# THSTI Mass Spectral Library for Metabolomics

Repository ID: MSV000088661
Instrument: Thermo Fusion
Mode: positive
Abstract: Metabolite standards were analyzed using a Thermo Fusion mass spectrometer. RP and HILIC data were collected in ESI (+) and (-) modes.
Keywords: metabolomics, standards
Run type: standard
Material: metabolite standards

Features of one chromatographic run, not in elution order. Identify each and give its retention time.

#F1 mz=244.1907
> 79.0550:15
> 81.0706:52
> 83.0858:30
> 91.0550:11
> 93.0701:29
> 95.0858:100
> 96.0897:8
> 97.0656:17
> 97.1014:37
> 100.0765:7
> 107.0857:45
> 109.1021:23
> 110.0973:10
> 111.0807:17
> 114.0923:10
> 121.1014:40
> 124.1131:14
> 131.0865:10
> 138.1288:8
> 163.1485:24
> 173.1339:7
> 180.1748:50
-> C13H26NO3+; most likely C13H25NO3 as [M+H]+. No structure assigned. Likely class: Fatty Acyls. RT = 556 s.
Ranked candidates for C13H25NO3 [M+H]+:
0.13 13-amino-13-oxotridecanoic acid, NC(=O)CCCCCCCCCCCC(=O)O (in silico)
0.87 other
Fragment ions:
79.0550: C6H7+ loss of C7H19NO3
81.0706: C6H9+ loss of C7H17NO3
83.0858: C6H11+ loss of C7H15NO3
91.0550: C7H7+ loss of C6H19NO3
93.0701: C7H9+ loss of C6H17NO3
95.0858: C7H11+ loss of C6H15NO3
97.0656: C6H9O+ loss of C7H17NO2
97.1014: C7H13+ loss of C6H13NO3
100.0765: C5H10NO+ loss of C8H16O2
107.0857: C8H11+ loss of C5H15NO3
109.1021: C8H13+ loss of C5H13NO3
110.0973: C7H12N+ loss of C6H14O3
111.0807: C7H11O+ loss of C6H15NO2
114.0923: C6H12NO+ loss of C7H14O2
121.1014: C9H13+ loss of C4H13NO3
124.1131: C8H14N+ loss of C5H12O3
131.0865: C10H11+ loss of C3H15NO3
138.1288: C9H16N+ loss of C4H10O3
163.1485: C12H19+ loss of CH7NO3
180.1748: C12H22N+ loss of CH2O2 + H2O

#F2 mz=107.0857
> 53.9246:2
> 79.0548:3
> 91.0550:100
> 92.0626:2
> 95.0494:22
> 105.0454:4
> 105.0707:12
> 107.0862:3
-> Composition C8H11+; not identified further. RT = 547 s.
Ranked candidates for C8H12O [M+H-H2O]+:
0.07 2,5-dimethylcyclohexa-2,4-dien-1-ol, CC1=CC=C(C)C(O)C1
0.06 1,5-dimethylcyclohexa-2,4-dien-1-ol, CC1=CC=CC(C)(O)C1
0.05 1,4-dimethylcyclohexa-2,4-dien-1-ol, CC1=CCC(C)(O)C=C1
0.82 other
Fragment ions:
91.0550: C7H7+ loss of CH4
107.0862: C8H11+ (precursor)

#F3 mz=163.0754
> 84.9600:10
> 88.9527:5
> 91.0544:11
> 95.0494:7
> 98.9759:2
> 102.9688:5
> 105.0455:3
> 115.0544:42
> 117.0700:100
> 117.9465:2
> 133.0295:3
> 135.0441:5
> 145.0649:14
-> C10H11O2+; most likely C10H10O2 as [M+H]+. No structure assigned. RT = 511 s.
Fragment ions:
91.0544: C7H7+ loss of C3H4O2
95.0494: C6H7O+ loss of C4H4O
115.0544: C9H7+ loss of CH4O2
117.0700: C9H9+ loss of CH2O2
135.0441: C8H7O2+ loss of C2H4
145.0649: C10H9O+ loss of H2O

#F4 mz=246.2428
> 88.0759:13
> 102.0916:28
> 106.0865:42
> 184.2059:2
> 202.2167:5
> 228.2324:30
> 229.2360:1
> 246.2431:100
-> Composition C14H32NO2+; not identified further. Likely class: Fatty Acyls. RT = 527 s.
Fragment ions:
184.2059: C12H26N+ loss of C2H6O2
202.2167: C12H28NO+ loss of C2H4O
228.2324: C14H30NO+ loss of H2O
246.2431: C14H32NO2+ (precursor)

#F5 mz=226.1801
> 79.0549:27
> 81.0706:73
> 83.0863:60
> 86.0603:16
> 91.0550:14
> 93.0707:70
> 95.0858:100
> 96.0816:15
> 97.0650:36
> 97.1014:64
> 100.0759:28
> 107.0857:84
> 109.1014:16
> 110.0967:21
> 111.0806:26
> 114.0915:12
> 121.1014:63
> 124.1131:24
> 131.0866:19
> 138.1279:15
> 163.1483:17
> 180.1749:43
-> Composition C13H24NO2+; not identified further. RT = 553 s.
Fragment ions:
79.0549: C6H7+ loss of C7H17NO2
81.0706: C6H9+ loss of C7H15NO2
83.0863: C6H11+ loss of C7H13NO2
86.0603: C4H8NO+ loss of C9H16O
91.0550: C7H7+ loss of C6H17NO2
93.0707: C7H9+ loss of C6H15NO2
95.0858: C7H11+ loss of C6H13NO2
96.0816: C6H10N+ loss of C7H14O2
97.0650: C6H9O+ loss of C7H15NO
97.1014: C7H13+ loss of C6H11NO2
100.0759: C5H10NO+ loss of C8H14O
107.0857: C8H11+ loss of C5H13NO2
109.1014: C8H13+ loss of C5H11NO2
110.0967: C7H12N+ loss of C6H12O2
111.0806: C7H11O+ loss of C6H13NO
114.0915: C6H12NO+ loss of C7H12O
121.1014: C9H13+ loss of C4H11NO2
124.1131: C8H14N+ loss of C5H10O2
131.0866: C10H11+ loss of C3H13NO2
138.1279: C9H16N+ loss of C4H8O2
163.1483: C12H19+ loss of CH5NO2
180.1749: C12H22N+ loss of CH2O2

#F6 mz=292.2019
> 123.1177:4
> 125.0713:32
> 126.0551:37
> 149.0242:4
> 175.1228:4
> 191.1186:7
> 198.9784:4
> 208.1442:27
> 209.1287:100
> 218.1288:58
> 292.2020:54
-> C16H26N3O2+; most likely C16H25N3O2 as [M+H]+. No structure assigned. Likely class: Organonitrogen compounds. RT = 499 s.
Fragment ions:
123.1177: C9H15+ loss of C7H11N3O2
125.0713: C6H9N2O+ loss of C10H17NO
126.0551: C6H8NO2+ loss of C10H18N2
175.1228: C11H15N2+ loss of C5H11NO2
191.1186: C11H15N2O+ loss of C5H11NO
208.1442: C11H18N3O+ loss of C5H8O
209.1287: C11H17N2O2+ loss of C5H9N
218.1288: C12H16N3O+ loss of C4H10O
292.2020: C16H26N3O2+ (precursor)

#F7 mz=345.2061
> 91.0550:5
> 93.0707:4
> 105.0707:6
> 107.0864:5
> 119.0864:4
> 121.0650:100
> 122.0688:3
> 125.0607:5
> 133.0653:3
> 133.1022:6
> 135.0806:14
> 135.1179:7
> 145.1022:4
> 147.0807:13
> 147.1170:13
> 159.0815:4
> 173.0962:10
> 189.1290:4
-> C21H29O4+; most likely C21H28O4 as [M+H]+. No structure assigned. Likely class: Steroids and steroid derivatives. RT = 543 s.
Ranked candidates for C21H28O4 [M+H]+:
0.33 CC12C=CC(=O)C=C1CCC1C2CCC2(C)C1CCC2(O)C(=O)CO
0.12 CC12C=CC(=O)C=C1CCC1C2CCC2(C)C(C(=O)C(O)O)CCC12
0.05 CC12C=CC(=O)C=C1CCC1C2CCC2(C)C(C(=O)CO)CCC12O
0.05 CC12C=CC(=O)C=C1CCC1C2CCC2(CO)C(C(=O)CO)CCC12
0.45 other
Fragment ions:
91.0550: C7H7+
105.0707: C8H9+
107.0864: C8H11+
121.0650: C8H9O+
125.0607: C7H9O2+
133.1022: C10H13+
135.0806: C9H11O+
135.1179: C10H15+
147.0807: C10H11O+ loss of C11H18O3
147.1170: C11H15+ loss of C10H14O4
173.0962: C12H13O+ loss of C9H16O3

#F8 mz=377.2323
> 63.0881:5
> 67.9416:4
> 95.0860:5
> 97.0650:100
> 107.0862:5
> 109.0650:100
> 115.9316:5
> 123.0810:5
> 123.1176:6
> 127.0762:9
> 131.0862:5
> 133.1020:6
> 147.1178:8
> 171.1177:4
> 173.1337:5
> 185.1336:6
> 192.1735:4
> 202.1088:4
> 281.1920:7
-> C22H33O5+; most likely C22H32O5 as [M+H]+. No structure assigned. Likely class: Steroids and steroid derivatives. RT = 565 s.
Ranked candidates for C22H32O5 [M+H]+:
0.19 COC1CC2C3CCC4=CC(=O)CCC4(C)C3CCC2(C)C1(O)C(=O)CO
0.09 CC1CC2C3CCC4=CC(=O)CCC4(C)C3CCC2(C)C1C(=O)C(O)(O)O
0.08 CC12CCC(=O)C=C1CCC1(CO)C2CCC2(C)C1CCC2(O)C(=O)CO
0.03 CC12CCC(=O)C=C1CCC1C2CCC2(C)C1CCC2(O)C(O)CC(=O)O (in silico)
0.03 COC(=O)C(O)C1(O)CCC2C3CCC4=CC(=O)CCC4(C)C3CCC21C (in silico)
0.58 other
Fragment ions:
95.0860: C7H11+
97.0650: C6H9O+
107.0862: C8H11+
109.0650: C7H9O+
123.0810: C8H11O+
123.1176: C9H15+
127.0762: C7H11O2+
131.0862: C10H11+
133.1020: C10H13+
147.1178: C11H15+
173.1337: C13H17+
185.1336: C14H17+ loss of C8H16O5

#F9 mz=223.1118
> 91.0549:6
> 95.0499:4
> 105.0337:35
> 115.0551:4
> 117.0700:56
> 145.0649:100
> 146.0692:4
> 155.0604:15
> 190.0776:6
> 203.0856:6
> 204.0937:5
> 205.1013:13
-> C16H15O+; most likely C16H14O as [M+H]+. No structure assigned. RT = 591 s.
Ranked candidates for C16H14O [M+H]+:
0.27 Dypnone, CC(=CC(=O)c1ccccc1)c1ccccc1
0.04 2-methyl-1,3-diphenylprop-2-en-1-one, CC(=Cc1ccccc1)C(=O)c1ccccc1
0.69 other
Fragment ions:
91.0549: C7H7+ loss of C9H8O
105.0337: C7H5O+ loss of C9H10
115.0551: C9H7+ loss of C7H8O
117.0700: C9H9+ loss of C7H6O
145.0649: C10H9O+ loss of C6H6
205.1013: C16H13+ loss of H2O

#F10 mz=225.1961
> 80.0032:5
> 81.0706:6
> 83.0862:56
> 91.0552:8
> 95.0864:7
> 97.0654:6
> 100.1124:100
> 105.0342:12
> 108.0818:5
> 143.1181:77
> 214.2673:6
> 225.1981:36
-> Dicyclohexylurea, O=C(NC1CCCCC1)NC1CCCCC1; C13H24N2O, [M+H]+. No standard was run. Likely class: Organic carbonic acids and derivatives. RT = 571 s.
Ranked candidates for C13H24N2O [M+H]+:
0.95 Dicyclohexylurea, O=C(NC1CCCCC1)NC1CCCCC1
0.05 other
Fragment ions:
81.0706: C6H9+ loss of C7H16N2O
83.0862: C6H11+ loss of C7H14N2O
91.0552: C7H7+ loss of C6H18N2O
95.0864: C7H11+ loss of C6H14N2O
97.0654: C6H9O+ loss of C7H16N2
100.1124: C6H14N+ loss of C7H11NO
105.0342: C7H5O+ loss of C6H20N2
108.0818: C7H10N+ loss of C6H15NO
143.1181: C7H15N2O+ loss of C6H10
225.1981: C13H25N2O+ (precursor)

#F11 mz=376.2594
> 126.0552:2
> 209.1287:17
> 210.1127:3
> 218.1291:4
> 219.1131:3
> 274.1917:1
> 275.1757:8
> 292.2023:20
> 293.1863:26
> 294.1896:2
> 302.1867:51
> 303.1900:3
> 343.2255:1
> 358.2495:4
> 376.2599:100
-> Composition C21H34N3O3+; not identified further. Likely class: Benzene and substituted derivatives. RT = 568 s.
Fragment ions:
209.1287: C11H17N2O2+ loss of C10H17NO
210.1127: C11H16NO3+ loss of C10H18N2
218.1291: C12H16N3O+ loss of C9H18O2
219.1131: C12H15N2O2+ loss of C9H19NO
275.1757: C16H23N2O2+ loss of C5H11NO
292.2023: C16H26N3O2+ loss of C5H8O
293.1863: C16H25N2O3+ loss of C5H9N
302.1867: C17H24N3O2+ loss of C4H10O
358.2495: C21H32N3O2+ loss of H2O
376.2599: C21H34N3O3+ (precursor)

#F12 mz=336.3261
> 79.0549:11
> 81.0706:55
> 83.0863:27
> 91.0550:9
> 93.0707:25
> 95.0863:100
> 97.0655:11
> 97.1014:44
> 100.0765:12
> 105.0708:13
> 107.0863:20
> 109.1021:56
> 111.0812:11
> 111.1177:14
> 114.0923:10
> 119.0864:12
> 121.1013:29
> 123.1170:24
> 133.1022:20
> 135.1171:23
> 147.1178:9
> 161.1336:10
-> C22H42NO+; most likely C22H41NO as [M+H]+. No structure assigned. RT = 567 s.
Fragment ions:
79.0549: C6H7+
81.0706: C6H9+
83.0863: C6H11+
91.0550: C7H7+
93.0707: C7H9+
95.0863: C7H11+
97.0655: C6H9O+
97.1014: C7H13+
100.0765: C5H10NO+
105.0708: C8H9+
107.0863: C8H11+
109.1021: C8H13+
111.0812: C7H11O+
111.1177: C8H15+
114.0923: C6H12NO+
119.0864: C9H11+
121.1013: C9H13+
123.1170: C9H15+
133.1022: C10H13+
135.1171: C10H15+
147.1178: C11H15+ loss of C11H27NO
161.1336: C12H17+ loss of C10H25NO

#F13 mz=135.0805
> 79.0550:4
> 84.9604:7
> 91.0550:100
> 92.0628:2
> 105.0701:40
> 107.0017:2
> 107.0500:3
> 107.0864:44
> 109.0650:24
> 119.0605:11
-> Composition C9H11O+; not identified further. RT = 582 s.
Ranked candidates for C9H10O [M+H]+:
0.30 2,4-Dimethylbenzaldehyde, Cc1ccc(C=O)c(C)c1
0.10 3,4-Dimethylbenzaldehyde, Cc1ccc(C=O)cc1C
0.03 3,5-Dimethylbenzaldehyde, Cc1cc(C)cc(C=O)c1
0.57 other
Fragment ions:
91.0550: C7H7+ loss of C2H4O
105.0701: C8H9+ loss of CH2O
107.0864: C8H11+ loss of CO
109.0650: C7H9O+ loss of C2H2

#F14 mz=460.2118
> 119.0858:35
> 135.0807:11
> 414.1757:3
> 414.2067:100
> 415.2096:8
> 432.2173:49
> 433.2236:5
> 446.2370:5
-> C28H30NO5+ fits the precursor and fragments; [M+H]+ of C28H29NO5. Structure not assigned. RT = 569 s.
Fragment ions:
119.0858: C9H11+
135.0807: C9H11O+
414.2067: C27H28NO3+ loss of CH2O2
432.2173: C27H30NO4+ loss of CO

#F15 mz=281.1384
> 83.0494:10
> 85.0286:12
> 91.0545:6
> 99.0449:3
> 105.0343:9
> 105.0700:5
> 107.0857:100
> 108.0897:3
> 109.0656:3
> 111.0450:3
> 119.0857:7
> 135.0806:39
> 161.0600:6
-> Composition C15H21O5+; not identified further. RT = 583 s.
Fragment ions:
83.0494: C5H7O+ loss of C10H14O4
85.0286: C4H5O2+ loss of C11H16O3
91.0545: C7H7+ loss of C8H14O5
105.0343: C7H5O+ loss of C8H16O4
105.0700: C8H9+ loss of C7H12O5
107.0857: C8H11+ loss of C7H10O5
119.0857: C9H11+ loss of C6H10O5
135.0806: C9H11O+ loss of C6H10O4
161.0600: C10H9O2+ loss of C5H12O3

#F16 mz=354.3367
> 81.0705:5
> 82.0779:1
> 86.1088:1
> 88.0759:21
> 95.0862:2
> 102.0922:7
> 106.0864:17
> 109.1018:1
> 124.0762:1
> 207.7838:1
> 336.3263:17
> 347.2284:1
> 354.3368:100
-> Composition C22H44NO2+; not identified further. RT = 591 s.
Ranked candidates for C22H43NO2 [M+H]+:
0.24 CCCCCC=CCC=CCCCCCCCCN(CCO)CCO
0.76 other
Fragment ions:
81.0705: C6H9+
88.0759: C4H10NO+
95.0862: C7H11+
102.0922: C5H12NO+
106.0864: C4H12NO2+
109.1018: C8H13+
124.0762: C7H10NO+
336.3263: C22H42NO+ loss of H2O
354.3368: C22H44NO2+ (precursor)

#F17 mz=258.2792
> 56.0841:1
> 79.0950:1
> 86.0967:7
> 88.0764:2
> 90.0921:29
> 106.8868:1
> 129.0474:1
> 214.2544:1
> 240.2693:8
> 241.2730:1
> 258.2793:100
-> Composition C16H36NO+; not identified further. Likely class: Organonitrogen compounds. RT = 561 s.
Ranked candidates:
0.32 2-[dodecyl(ethyl)amino]ethanol, CCCCCCCCCCCCN(CC)CCO as [M+H]+
0.16 dodecyl-(2-hydroxyethyl)-dimethylazanium, CCCCCCCCCCCC[N+](C)(C)CCO as [M]+
0.05 dodecyl-diethyl-hydroxyazanium, CCCCCCCCCCCC[N+](O)(CC)CC as [M]+
0.47 other
Fragment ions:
86.0967: C5H12N+ loss of C11H24O
88.0764: C4H10NO+ loss of C12H26
90.0921: C4H12NO+ loss of C12H24
240.2693: C16H34N+ loss of H2O
258.2793: C16H36NO+ (precursor)

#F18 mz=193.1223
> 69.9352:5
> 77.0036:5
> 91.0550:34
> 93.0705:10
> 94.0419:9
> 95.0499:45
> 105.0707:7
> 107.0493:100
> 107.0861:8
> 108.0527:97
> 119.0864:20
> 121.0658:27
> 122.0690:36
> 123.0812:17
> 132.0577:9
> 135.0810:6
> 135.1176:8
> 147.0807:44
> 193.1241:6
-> Composition C12H17O2+; not identified further. RT = 580 s.
Fragment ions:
91.0550: C7H7+ loss of C5H10O2
93.0705: C7H9+ loss of C5H8O2
95.0499: C6H7O+ loss of C6H10O
105.0707: C8H9+ loss of C4H8O2
107.0493: C7H7O+ loss of C5H10O
107.0861: C8H11+ loss of C4H6O2
119.0864: C9H11+ loss of C3H6O2
121.0658: C8H9O+ loss of C4H8O
123.0812: C8H11O+ loss of C4H6O
135.0810: C9H11O+ loss of C3H6O
135.1176: C10H15+ loss of C2H2O2
147.0807: C10H11O+ loss of C2H6O
193.1241: C12H17O2+ (precursor)

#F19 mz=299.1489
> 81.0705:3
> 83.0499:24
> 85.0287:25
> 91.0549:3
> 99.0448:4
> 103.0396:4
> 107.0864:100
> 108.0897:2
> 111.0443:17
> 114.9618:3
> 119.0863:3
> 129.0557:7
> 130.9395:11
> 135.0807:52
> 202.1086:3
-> C15H23O6+; most likely C15H22O6 as [M+H]+. No structure assigned. RT = 490 s.
Ranked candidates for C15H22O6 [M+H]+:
0.13 Cc1ccc(C2OCC(O)C(C(O)C(O)CO)O2)cc1C
0.08 Cc1ccc(C2OC(CO)C(O)C(C(O)CO)O2)cc1C
0.06 Cc1ccc(C2OCC(O)C(C(O)C(O)CO)O2)c(C)c1
0.73 other
Fragment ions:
83.0499: C5H7O+
85.0287: C4H5O2+
107.0864: C8H11+ loss of C7H12O6
111.0443: C6H7O2+ loss of C9H16O4
129.0557: C6H9O3+ loss of C9H14O3
135.0807: C9H11O+ loss of C6H12O5

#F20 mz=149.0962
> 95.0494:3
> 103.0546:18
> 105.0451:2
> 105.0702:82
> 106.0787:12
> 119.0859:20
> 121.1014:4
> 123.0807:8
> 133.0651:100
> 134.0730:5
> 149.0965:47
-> Composition C10H13O+; not identified further. RT = 581 s.
Fragment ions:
103.0546: C8H7+ loss of C2H6O
105.0702: C8H9+ loss of C2H4O
106.0787: C8H10+•
119.0859: C9H11+ loss of CH2O
121.1014: C9H13+ loss of CO
123.0807: C8H11O+ loss of C2H2
133.0651: C9H9O+ loss of CH4
149.0965: C10H13O+ (precursor)
